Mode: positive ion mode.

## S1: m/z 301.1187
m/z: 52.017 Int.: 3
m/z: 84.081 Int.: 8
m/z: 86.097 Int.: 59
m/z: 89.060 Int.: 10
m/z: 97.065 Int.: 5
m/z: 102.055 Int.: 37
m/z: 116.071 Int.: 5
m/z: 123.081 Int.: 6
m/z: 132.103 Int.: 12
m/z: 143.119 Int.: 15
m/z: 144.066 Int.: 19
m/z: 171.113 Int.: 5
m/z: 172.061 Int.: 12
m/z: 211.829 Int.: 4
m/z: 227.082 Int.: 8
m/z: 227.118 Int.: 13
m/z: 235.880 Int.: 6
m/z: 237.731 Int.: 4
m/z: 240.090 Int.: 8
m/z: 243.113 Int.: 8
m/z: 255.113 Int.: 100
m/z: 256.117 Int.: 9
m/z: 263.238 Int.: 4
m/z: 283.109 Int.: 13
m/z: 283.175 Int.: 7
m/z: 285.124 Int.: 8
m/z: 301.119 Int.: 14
Composition C16H17N2O4+; not identified further. Confidence 0.99. Eluted at 2.7 min.
Peak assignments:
301.119 C16H17N2O4+ precursor
283.109 C16H15N2O3+ (loss of H2O)
255.113 C15H15N2O2+ (loss of CH2O2)
243.113 C14H15N2O2+ (loss of C2H2O2)
227.118 C14H15N2O+ (loss of C2H2O3)
227.082 C13H11N2O2+ (loss of C3H6O2)
172.061 C7H10NO4+ (loss of C9H7N)
144.066 C6H10NO3+ (loss of C10H7NO)
123.081 C8H11O+ (loss of C8H6N2O3)
116.071 C5H10NO2+ (loss of C11H7NO2)
102.055 C4H8NO2+ (loss of C12H9NO2)
97.065 C6H9O+
84.081 C5H10N+

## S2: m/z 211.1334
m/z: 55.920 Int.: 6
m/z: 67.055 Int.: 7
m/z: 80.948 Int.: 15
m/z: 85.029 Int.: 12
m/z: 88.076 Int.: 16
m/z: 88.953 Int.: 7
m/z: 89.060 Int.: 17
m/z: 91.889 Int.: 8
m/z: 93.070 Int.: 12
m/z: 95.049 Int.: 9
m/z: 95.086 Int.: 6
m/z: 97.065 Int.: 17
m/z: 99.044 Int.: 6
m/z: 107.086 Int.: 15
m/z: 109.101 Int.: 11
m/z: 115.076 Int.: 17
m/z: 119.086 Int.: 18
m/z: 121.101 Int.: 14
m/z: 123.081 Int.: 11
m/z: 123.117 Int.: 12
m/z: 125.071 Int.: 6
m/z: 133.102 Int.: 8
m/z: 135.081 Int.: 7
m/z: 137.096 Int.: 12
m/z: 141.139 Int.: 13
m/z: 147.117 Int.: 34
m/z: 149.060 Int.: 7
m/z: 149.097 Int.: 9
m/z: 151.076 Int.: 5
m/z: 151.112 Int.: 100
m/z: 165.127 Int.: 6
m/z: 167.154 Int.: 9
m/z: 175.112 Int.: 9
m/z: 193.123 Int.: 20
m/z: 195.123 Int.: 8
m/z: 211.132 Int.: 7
Composition C12H19O3+; not identified further. Confidence 1.00. Eluted at 2.7 min.
Peak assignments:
211.132 C12H19O3+ precursor
193.123 C12H17O2+ (loss of H2O)
175.112 C12H15O+ (loss of 2 H2O)
165.127 C11H17O+ (loss of CH2O2)
151.112 C10H15O+ (loss of C2H4O2)
151.076 C9H11O2+ (loss of C3H8O)
149.097 C10H13O+ (loss of C2H6O2)
149.060 C9H9O2+ (loss of C3H10O)
147.117 C11H15+ (loss of CH2O2 + H2O)
137.096 C9H13O+ (loss of C3H6O2)
135.081 C9H11O+ (loss of C3H8O2)
133.102 C10H13+ (loss of C2H6O3)
123.117 C9H15+ (loss of C3H4O3)
123.081 C8H11O+ (loss of C4H8O2)
121.101 C9H13+ (loss of C3H6O3)
119.086 C9H11+ (loss of C3H8O3)
115.076 C6H11O2+ (loss of C6H8O)
109.101 C8H13+ (loss of C4H6O3)
107.086 C8H11+ (loss of C4H8O3)
99.044 C5H7O2+ (loss of C7H12O)
97.065 C6H9O+ (loss of C6H10O2)
95.086 C7H11+ (loss of C5H8O3)
95.049 C6H7O+ (loss of C6H12O2)
93.070 C7H9+ (loss of C5H10O3)
85.029 C4H5O2+ (loss of C8H14O)
67.055 C5H7+ (loss of C7H12O3)

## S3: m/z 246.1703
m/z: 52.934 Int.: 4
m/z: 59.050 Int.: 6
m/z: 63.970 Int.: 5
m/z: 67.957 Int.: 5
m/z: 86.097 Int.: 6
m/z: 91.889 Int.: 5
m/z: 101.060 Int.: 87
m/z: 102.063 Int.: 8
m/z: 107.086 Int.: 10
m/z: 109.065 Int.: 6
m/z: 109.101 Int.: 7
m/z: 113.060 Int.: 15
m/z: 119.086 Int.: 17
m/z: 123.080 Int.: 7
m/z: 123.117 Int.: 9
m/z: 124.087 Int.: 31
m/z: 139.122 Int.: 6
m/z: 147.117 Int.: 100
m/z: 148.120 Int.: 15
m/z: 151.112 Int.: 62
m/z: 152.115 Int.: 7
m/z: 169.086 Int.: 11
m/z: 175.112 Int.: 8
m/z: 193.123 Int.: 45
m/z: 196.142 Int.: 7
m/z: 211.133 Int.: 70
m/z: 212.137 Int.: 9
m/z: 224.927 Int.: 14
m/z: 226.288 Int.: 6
Likely formula C12H20O4 ([M+NH4]+, ion C12H24NO4+). Confidence 0.95. Eluted at 2.7 min.
Peak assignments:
211.133 C12H19O3+ (loss of H2O + NH3)
193.123 C12H17O2+ (loss of 2 H2O + NH3)
175.112 C12H15O+ (loss of H9NO3)
169.086 C9H13O3+ (loss of C3H11NO)
151.112 C10H15O+ (loss of C2H9NO3)
147.117 C11H15+ (loss of CH9NO4)
123.117 C9H15+ (loss of C3H9NO4)
123.080 C8H11O+ (loss of C4H13NO3)
119.086 C9H11+ (loss of C3H13NO4)
113.060 C6H9O2+ (loss of C6H15NO2)
109.101 C8H13+ (loss of C4H11NO4)
109.065 C7H9O+ (loss of C5H15NO3)
107.086 C8H11+ (loss of C4H13NO4)
101.060 C5H9O2+ (loss of C7H15NO2)
59.050 C3H7O+ (loss of C9H17NO3)

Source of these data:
Source: Mus musculus
Instrument: Q Exactive
Material: feces
Treatment: mono-colonized with Collinsella aerofaciens
Study: Mono-Colonized GF Reporter Mice
